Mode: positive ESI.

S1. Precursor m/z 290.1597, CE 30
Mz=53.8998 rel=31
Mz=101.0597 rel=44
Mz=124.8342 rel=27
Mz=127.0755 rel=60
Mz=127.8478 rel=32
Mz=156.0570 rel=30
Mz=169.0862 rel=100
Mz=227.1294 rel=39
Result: Composition C13H24NO6+; not identified further. Estimated probability 0.95. Retention 26.8 min.
Assigned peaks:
  m/z 101.0597 C5H9O2+
  m/z 127.0755 C7H11O2+
  m/z 156.0570 C11H8O+•
  m/z 169.0862 C9H13O3+

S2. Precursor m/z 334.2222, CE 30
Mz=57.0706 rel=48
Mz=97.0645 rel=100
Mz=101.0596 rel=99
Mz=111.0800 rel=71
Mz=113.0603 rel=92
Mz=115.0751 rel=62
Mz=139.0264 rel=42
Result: Composition C16H32NO6+; not identified further. Estimated probability 0.92. Retention 26.8 min.
Assigned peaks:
  m/z 57.0706 C4H9+
  m/z 97.0645 C6H9O+
  m/z 101.0596 C5H9O2+
  m/z 111.0800 C7H11O+
  m/z 113.0603 C6H9O2+
  m/z 115.0751 C6H11O2+

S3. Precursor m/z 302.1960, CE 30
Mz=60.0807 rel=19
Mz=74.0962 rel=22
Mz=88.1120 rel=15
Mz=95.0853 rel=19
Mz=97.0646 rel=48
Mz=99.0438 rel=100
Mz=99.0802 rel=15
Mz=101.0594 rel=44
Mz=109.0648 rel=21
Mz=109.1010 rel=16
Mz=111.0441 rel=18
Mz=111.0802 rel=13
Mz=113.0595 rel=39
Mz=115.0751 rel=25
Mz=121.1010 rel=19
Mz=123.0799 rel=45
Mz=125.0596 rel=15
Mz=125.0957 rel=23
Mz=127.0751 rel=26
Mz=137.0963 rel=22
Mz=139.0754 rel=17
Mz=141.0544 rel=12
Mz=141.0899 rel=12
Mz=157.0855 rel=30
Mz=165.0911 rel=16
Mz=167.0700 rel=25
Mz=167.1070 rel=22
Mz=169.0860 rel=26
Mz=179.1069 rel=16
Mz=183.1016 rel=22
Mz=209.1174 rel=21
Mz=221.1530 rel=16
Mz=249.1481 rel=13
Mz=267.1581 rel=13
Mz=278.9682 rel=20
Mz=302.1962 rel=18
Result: Composition C15H28NO5+; not identified further. Estimated probability 1.00. Retention 26.9 min.
Assigned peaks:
  m/z 95.0853 C7H11+
  m/z 97.0646 C6H9O+
  m/z 99.0438 C5H7O2+
  m/z 99.0802 C6H11O+
  m/z 101.0594 C5H9O2+
  m/z 109.0648 C7H9O+
  m/z 109.1010 C8H13+
  m/z 111.0441 C6H7O2+
  m/z 111.0802 C7H11O+
  m/z 113.0595 C6H9O2+
  m/z 115.0751 C6H11O2+
  m/z 121.1010 C9H13+
  m/z 123.0799 C8H11O+
  m/z 125.0596 C7H9O2+
  m/z 125.0957 C8H13O+
  m/z 127.0751 C7H11O2+
  m/z 137.0963 C9H13O+
  m/z 139.0754 C8H11O2+
  m/z 141.0544 C7H9O3+
  m/z 141.0899 C8H13O2+
  m/z 157.0855 C8H13O3+
  m/z 165.0911 C10H13O2+
  m/z 167.1070 C10H15O2+
  m/z 169.0860 C9H13O3+
  m/z 183.1016 C10H15O3+
  m/z 209.1174 C12H17O3+ (loss of C3H11NO2)
  m/z 221.1530 C14H21O2+ (loss of CH7NO3)
  m/z 249.1481 C15H21O3+ (loss of 2 H2O + NH3)
  m/z 267.1581 C15H23O4+ (loss of H2O + NH3)
  m/z 302.1962 C15H28NO5+ precursor

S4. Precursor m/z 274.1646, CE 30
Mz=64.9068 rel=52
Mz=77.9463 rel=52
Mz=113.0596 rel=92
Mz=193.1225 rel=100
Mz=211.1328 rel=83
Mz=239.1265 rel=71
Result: C13H24NO5+; most likely C13H20O5 as [M+NH4]+. No structure assigned. Estimated probability 0.94. Retention 26.9 min.
Assigned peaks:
  m/z 113.0596 C6H9O2+
  m/z 193.1225 C12H17O2+ (loss of CH7NO3)
  m/z 211.1328 C12H19O3+ (loss of CH5NO2)
  m/z 239.1265 C13H19O4+ (loss of H2O + NH3)

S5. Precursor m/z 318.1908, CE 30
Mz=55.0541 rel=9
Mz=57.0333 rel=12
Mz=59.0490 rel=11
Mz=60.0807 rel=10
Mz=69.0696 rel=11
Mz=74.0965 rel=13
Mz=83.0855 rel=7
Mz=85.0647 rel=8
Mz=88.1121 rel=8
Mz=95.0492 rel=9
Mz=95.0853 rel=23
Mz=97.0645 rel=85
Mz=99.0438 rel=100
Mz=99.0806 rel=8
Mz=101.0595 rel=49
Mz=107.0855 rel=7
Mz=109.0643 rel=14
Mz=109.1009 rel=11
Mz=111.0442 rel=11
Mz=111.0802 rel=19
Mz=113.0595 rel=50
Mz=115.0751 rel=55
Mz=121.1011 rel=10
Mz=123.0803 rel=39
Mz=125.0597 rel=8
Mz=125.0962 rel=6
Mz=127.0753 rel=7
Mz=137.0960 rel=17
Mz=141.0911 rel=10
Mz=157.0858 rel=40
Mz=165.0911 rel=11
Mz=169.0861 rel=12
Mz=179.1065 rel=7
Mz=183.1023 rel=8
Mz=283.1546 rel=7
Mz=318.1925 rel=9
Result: Composition C15H28NO6+; not identified further. Estimated probability 0.98. Retention 26.9 min.
Assigned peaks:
  m/z 55.0541 C4H7+
  m/z 57.0333 C3H5O+
  m/z 59.0490 C3H7O+
  m/z 69.0696 C5H9+
  m/z 83.0855 C6H11+
  m/z 85.0647 C5H9O+
  m/z 95.0492 C6H7O+
  m/z 95.0853 C7H11+
  m/z 97.0645 C6H9O+
  m/z 99.0438 C5H7O2+
  m/z 99.0806 C6H11O+
  m/z 101.0595 C5H9O2+
  m/z 107.0855 C8H11+
  m/z 109.0643 C7H9O+
  m/z 109.1009 C8H13+
  m/z 111.0442 C6H7O2+
  m/z 111.0802 C7H11O+
  m/z 113.0595 C6H9O2+
  m/z 115.0751 C6H11O2+
  m/z 121.1011 C9H13+
  m/z 123.0803 C8H11O+
  m/z 125.0597 C7H9O2+
  m/z 125.0962 C8H13O+
  m/z 127.0753 C7H11O2+
  m/z 137.0960 C9H13O+
  m/z 141.0911 C8H13O2+
  m/z 157.0858 C8H13O3+
  m/z 165.0911 C10H13O2+
  m/z 169.0861 C9H13O3+
  m/z 318.1925 C15H28NO6+ precursor

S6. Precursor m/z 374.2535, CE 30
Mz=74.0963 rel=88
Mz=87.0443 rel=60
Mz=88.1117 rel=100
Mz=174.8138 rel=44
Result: Composition C19H36NO6+; not identified further. Estimated probability 0.90. Retention 26.9 min.
Assigned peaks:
  m/z 74.0963 C4H12N+
  m/z 87.0443 C4H7O2+
  m/z 88.1117 C5H14N+

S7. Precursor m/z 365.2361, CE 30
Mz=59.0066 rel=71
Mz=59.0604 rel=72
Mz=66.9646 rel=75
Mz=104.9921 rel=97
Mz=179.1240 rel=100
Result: Unassigned. Retention 26.9 min.

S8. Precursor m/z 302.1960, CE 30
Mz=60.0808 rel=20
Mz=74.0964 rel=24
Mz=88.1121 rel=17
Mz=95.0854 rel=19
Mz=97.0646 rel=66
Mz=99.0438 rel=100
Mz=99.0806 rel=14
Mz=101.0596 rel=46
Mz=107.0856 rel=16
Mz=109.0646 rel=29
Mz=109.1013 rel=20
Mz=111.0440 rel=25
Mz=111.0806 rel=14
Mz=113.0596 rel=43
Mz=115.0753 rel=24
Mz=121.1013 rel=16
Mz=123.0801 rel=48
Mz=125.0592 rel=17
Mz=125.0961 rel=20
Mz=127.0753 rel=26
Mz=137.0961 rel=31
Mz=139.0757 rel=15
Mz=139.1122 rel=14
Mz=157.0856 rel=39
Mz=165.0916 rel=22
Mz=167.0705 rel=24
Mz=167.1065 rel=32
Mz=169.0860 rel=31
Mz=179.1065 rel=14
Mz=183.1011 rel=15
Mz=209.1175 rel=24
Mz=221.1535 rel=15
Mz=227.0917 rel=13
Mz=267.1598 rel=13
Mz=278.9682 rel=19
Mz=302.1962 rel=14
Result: Composition C15H28NO5+; not identified further. Estimated probability 1.00. Retention 27.0 min.
Assigned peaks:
  m/z 95.0854 C7H11+
  m/z 97.0646 C6H9O+
  m/z 99.0438 C5H7O2+
  m/z 99.0806 C6H11O+
  m/z 101.0596 C5H9O2+
  m/z 107.0856 C8H11+
  m/z 109.0646 C7H9O+
  m/z 109.1013 C8H13+
  m/z 111.0440 C6H7O2+
  m/z 111.0806 C7H11O+
  m/z 113.0596 C6H9O2+
  m/z 115.0753 C6H11O2+
  m/z 121.1013 C9H13+
  m/z 123.0801 C8H11O+
  m/z 125.0592 C7H9O2+
  m/z 125.0961 C8H13O+
  m/z 127.0753 C7H11O2+
  m/z 137.0961 C9H13O+
  m/z 139.0757 C8H11O2+
  m/z 139.1122 C9H15O+
  m/z 157.0856 C8H13O3+
  m/z 165.0916 C10H13O2+
  m/z 167.1065 C10H15O2+
  m/z 169.0860 C9H13O3+
  m/z 183.1011 C10H15O3+
  m/z 209.1175 C12H17O3+ (loss of C3H11NO2)
  m/z 221.1535 C14H21O2+ (loss of CH7NO3)
  m/z 302.1962 C15H28NO5+ precursor

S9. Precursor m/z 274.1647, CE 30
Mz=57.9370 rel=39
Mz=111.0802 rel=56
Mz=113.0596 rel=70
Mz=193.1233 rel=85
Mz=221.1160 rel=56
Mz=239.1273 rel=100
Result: C13H24NO5+; most likely C13H20O5 as [M+NH4]+. No structure assigned. Estimated probability 0.95. Retention 27.0 min.
Assigned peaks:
  m/z 111.0802 C7H11O+
  m/z 113.0596 C6H9O2+
  m/z 221.1160 C13H17O3+ (loss of 2 H2O + NH3)
  m/z 239.1273 C13H19O4+ (loss of H2O + NH3)

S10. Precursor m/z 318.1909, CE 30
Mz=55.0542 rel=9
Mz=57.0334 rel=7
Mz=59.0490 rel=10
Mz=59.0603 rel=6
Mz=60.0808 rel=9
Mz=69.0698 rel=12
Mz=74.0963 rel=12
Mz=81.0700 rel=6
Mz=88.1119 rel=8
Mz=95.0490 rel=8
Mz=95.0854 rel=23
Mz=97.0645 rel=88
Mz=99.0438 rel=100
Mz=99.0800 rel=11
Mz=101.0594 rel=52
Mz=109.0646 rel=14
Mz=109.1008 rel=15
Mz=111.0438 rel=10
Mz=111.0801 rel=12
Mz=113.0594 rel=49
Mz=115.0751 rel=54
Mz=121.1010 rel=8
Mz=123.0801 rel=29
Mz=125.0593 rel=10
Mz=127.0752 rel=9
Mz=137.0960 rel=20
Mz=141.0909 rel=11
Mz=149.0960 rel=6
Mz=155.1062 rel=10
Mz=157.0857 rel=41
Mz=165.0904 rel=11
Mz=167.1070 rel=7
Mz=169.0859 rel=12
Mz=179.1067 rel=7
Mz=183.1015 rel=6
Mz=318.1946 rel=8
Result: C15H28NO6+; most likely C15H24O6 as [M+NH4]+. No structure assigned. Estimated probability 0.91. Retention 27.0 min.
Assigned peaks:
  m/z 55.0542 C4H7+
  m/z 57.0334 C3H5O+
  m/z 59.0490 C3H7O+
  m/z 69.0698 C5H9+
  m/z 81.0700 C6H9+
  m/z 95.0490 C6H7O+
  m/z 95.0854 C7H11+
  m/z 97.0645 C6H9O+
  m/z 99.0438 C5H7O2+
  m/z 99.0800 C6H11O+
  m/z 101.0594 C5H9O2+
  m/z 109.0646 C7H9O+
  m/z 109.1008 C8H13+
  m/z 111.0438 C6H7O2+
  m/z 111.0801 C7H11O+
  m/z 113.0594 C6H9O2+
  m/z 115.0751 C6H11O2+
  m/z 121.1010 C9H13+
  m/z 123.0801 C8H11O+
  m/z 125.0593 C7H9O2+
  m/z 127.0752 C7H11O2+
  m/z 137.0960 C9H13O+
  m/z 141.0909 C8H13O2+
  m/z 149.0960 C10H13O+
  m/z 155.1062 C9H15O2+
  m/z 157.0857 C8H13O3+
  m/z 165.0904 C10H13O2+
  m/z 167.1070 C10H15O2+
  m/z 169.0859 C9H13O3+
  m/z 183.1015 C10H15O3+

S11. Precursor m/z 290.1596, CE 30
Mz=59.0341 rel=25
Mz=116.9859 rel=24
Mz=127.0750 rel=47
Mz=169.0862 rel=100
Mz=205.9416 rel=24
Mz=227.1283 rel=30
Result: Composition C13H24NO6+; not identified further. Estimated probability 0.95. Retention 27.0 min.
Assigned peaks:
  m/z 127.0750 C7H11O2+
  m/z 169.0862 C9H13O3+
  m/z 227.1283 C12H19O4+ (loss of CH5NO2)

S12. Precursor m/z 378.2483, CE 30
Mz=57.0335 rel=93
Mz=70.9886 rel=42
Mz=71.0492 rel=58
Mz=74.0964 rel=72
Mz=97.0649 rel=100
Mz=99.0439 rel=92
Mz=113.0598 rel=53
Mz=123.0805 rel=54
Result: Composition C18H36NO7+; not identified further. Estimated probability 0.96. Retention 27.0 min.
Assigned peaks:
  m/z 57.0335 C3H5O+
  m/z 71.0492 C4H7O+
  m/z 74.0964 C4H12N+
  m/z 97.0649 C6H9O+
  m/z 99.0439 C5H7O2+
  m/z 113.0598 C6H9O2+
  m/z 123.0805 C8H11O+

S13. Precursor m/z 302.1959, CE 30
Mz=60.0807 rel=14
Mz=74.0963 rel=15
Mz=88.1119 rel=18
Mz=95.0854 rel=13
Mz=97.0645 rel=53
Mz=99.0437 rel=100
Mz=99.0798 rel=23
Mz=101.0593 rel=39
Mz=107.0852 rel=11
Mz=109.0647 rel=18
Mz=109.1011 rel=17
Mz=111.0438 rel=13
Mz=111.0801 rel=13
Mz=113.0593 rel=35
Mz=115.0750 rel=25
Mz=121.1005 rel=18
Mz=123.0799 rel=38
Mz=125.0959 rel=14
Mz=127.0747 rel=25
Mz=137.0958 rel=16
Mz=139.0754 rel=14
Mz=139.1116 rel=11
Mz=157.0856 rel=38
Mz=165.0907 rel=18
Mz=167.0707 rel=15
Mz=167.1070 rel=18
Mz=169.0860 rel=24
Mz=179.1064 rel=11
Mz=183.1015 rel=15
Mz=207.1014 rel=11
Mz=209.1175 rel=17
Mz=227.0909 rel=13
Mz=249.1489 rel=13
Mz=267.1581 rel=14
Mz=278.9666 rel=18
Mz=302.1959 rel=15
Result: C15H28NO5+; most likely C15H24O5 as [M+NH4]+. No structure assigned. Estimated probability 0.98. Retention 27.1 min.
Assigned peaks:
  m/z 95.0854 C7H11+
  m/z 97.0645 C6H9O+
  m/z 99.0437 C5H7O2+
  m/z 99.0798 C6H11O+
  m/z 101.0593 C5H9O2+
  m/z 107.0852 C8H11+
  m/z 109.0647 C7H9O+
  m/z 109.1011 C8H13+
  m/z 111.0438 C6H7O2+
  m/z 111.0801 C7H11O+
  m/z 113.0593 C6H9O2+
  m/z 115.0750 C6H11O2+
  m/z 121.1005 C9H13+
  m/z 123.0799 C8H11O+
  m/z 125.0959 C8H13O+
  m/z 127.0747 C7H11O2+
  m/z 137.0958 C9H13O+
  m/z 139.0754 C8H11O2+
  m/z 139.1116 C9H15O+
  m/z 157.0856 C8H13O3+
  m/z 165.0907 C10H13O2+
  m/z 167.1070 C10H15O2+
  m/z 169.0860 C9H13O3+
  m/z 183.1015 C10H15O3+
  m/z 207.1014 C12H15O3+ (loss of C3H13NO2)
  m/z 209.1175 C12H17O3+ (loss of C3H11NO2)
  m/z 249.1489 C15H21O3+ (loss of 2 H2O + NH3)
  m/z 267.1581 C15H23O4+ (loss of H2O + NH3)
  m/z 302.1959 C15H28NO5+ precursor

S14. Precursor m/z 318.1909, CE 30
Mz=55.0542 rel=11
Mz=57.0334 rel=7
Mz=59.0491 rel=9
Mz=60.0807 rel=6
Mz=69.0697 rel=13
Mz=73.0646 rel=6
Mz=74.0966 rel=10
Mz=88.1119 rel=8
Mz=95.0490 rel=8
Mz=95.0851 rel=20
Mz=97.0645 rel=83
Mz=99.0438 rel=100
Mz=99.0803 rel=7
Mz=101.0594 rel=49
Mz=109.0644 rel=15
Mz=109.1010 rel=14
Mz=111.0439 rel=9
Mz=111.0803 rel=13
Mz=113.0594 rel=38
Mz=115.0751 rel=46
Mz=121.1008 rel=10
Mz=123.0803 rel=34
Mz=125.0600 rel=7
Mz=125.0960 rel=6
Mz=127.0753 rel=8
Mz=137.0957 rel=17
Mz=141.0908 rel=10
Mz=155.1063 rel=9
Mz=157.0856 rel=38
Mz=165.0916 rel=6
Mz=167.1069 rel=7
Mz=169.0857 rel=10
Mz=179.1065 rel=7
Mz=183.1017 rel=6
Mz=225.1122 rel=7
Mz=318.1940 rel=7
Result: Composition C15H28NO6+; not identified further. Estimated probability 0.94. Retention 27.1 min.
Assigned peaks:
  m/z 55.0542 C4H7+
  m/z 57.0334 C3H5O+
  m/z 59.0491 C3H7O+
  m/z 69.0697 C5H9+
  m/z 73.0646 C4H9O+
  m/z 95.0490 C6H7O+
  m/z 95.0851 C7H11+
  m/z 97.0645 C6H9O+
  m/z 99.0438 C5H7O2+
  m/z 99.0803 C6H11O+
  m/z 101.0594 C5H9O2+
  m/z 109.0644 C7H9O+
  m/z 109.1010 C8H13+
  m/z 111.0439 C6H7O2+
  m/z 111.0803 C7H11O+
  m/z 113.0594 C6H9O2+
  m/z 115.0751 C6H11O2+
  m/z 121.1008 C9H13+
  m/z 123.0803 C8H11O+
  m/z 125.0600 C7H9O2+
  m/z 125.0960 C8H13O+
  m/z 127.0753 C7H11O2+
  m/z 137.0957 C9H13O+
  m/z 141.0908 C8H13O2+
  m/z 155.1063 C9H15O2+
  m/z 157.0856 C8H13O3+
  m/z 165.0916 C10H13O2+
  m/z 167.1069 C10H15O2+
  m/z 169.0857 C9H13O3+
  m/z 183.1017 C10H15O3+
  m/z 225.1122 C12H17O4+ (loss of C3H11NO2)
  m/z 318.1940 C15H28NO6+ precursor

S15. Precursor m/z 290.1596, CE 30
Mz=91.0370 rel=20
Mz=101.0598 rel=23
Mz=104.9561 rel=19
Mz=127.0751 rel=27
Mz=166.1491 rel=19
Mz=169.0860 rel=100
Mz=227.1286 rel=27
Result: Composition C13H24NO6+; not identified further. Estimated probability 0.95. Retention 27.1 min.
Assigned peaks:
  m/z 101.0598 C5H9O2+
  m/z 127.0751 C7H11O2+
  m/z 169.0860 C9H13O3+

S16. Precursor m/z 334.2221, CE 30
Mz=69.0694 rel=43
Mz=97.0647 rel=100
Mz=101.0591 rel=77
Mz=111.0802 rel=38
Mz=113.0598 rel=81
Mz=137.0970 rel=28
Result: Composition C16H32NO6+; not identified further. Estimated probability 0.92. Retention 27.1 min.
Assigned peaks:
  m/z 69.0694 C5H9+
  m/z 97.0647 C6H9O+
  m/z 101.0591 C5H9O2+
  m/z 111.0802 C7H11O+
  m/z 113.0598 C6H9O2+

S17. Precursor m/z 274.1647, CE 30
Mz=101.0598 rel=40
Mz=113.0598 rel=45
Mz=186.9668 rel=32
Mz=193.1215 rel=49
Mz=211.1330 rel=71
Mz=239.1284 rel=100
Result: C13H24NO5+; most likely C13H20O5 as [M+NH4]+. No structure assigned. Estimated probability 0.93. Retention 27.2 min.
Assigned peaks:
  m/z 101.0598 C5H9O2+
  m/z 113.0598 C6H9O2+
  m/z 193.1215 C12H17O2+ (loss of CH7NO3)
  m/z 211.1330 C12H19O3+ (loss of CH5NO2)
  m/z 239.1284 C13H19O4+ (loss of H2O + NH3)

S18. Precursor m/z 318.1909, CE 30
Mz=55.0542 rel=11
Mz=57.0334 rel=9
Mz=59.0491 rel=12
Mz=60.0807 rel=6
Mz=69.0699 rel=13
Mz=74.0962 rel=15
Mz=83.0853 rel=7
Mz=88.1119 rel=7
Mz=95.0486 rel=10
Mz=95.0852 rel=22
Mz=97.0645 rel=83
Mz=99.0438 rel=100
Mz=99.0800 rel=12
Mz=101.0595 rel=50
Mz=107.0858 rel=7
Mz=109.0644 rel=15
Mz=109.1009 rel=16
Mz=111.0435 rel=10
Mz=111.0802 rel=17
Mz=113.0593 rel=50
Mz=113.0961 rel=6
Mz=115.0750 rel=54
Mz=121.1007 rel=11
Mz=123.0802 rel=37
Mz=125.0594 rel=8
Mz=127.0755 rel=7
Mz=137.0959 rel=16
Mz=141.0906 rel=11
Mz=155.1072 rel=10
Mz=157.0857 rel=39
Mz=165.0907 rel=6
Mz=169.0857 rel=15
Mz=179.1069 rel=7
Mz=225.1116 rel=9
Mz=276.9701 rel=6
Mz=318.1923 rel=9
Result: Composition C15H28NO6+; not identified further. Estimated probability 0.98. Retention 27.2 min.
Assigned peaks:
  m/z 55.0542 C4H7+
  m/z 57.0334 C3H5O+
  m/z 59.0491 C3H7O+
  m/z 69.0699 C5H9+
  m/z 83.0853 C6H11+
  m/z 95.0486 C6H7O+
  m/z 95.0852 C7H11+
  m/z 97.0645 C6H9O+
  m/z 99.0438 C5H7O2+
  m/z 99.0800 C6H11O+
  m/z 101.0595 C5H9O2+
  m/z 107.0858 C8H11+
  m/z 109.0644 C7H9O+
  m/z 109.1009 C8H13+
  m/z 111.0435 C6H7O2+
  m/z 111.0802 C7H11O+
  m/z 113.0593 C6H9O2+
  m/z 113.0961 C7H13O+
  m/z 115.0750 C6H11O2+
  m/z 121.1007 C9H13+
  m/z 123.0802 C8H11O+
  m/z 125.0594 C7H9O2+
  m/z 127.0755 C7H11O2+
  m/z 137.0959 C9H13O+
  m/z 141.0906 C8H13O2+
  m/z 155.1072 C9H15O2+
  m/z 157.0857 C8H13O3+
  m/z 165.0907 C10H13O2+
  m/z 169.0857 C9H13O3+
  m/z 225.1116 C12H17O4+ (loss of C3H11NO2)
  m/z 318.1923 C15H28NO6+ precursor

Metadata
Sample origin: Caenorhabditis elegans
MS platform: Thermo Orbitrap ID-X Tribrid
Method: positive mode lipidomics, C18
Medium: NGM plates with OP50, 51 mM NaCl
Time: day 1 adult
Material: whole worms (day 1 adults)
Genotype: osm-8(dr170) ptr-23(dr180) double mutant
This injection: sample source: C.Elegans tissue
Data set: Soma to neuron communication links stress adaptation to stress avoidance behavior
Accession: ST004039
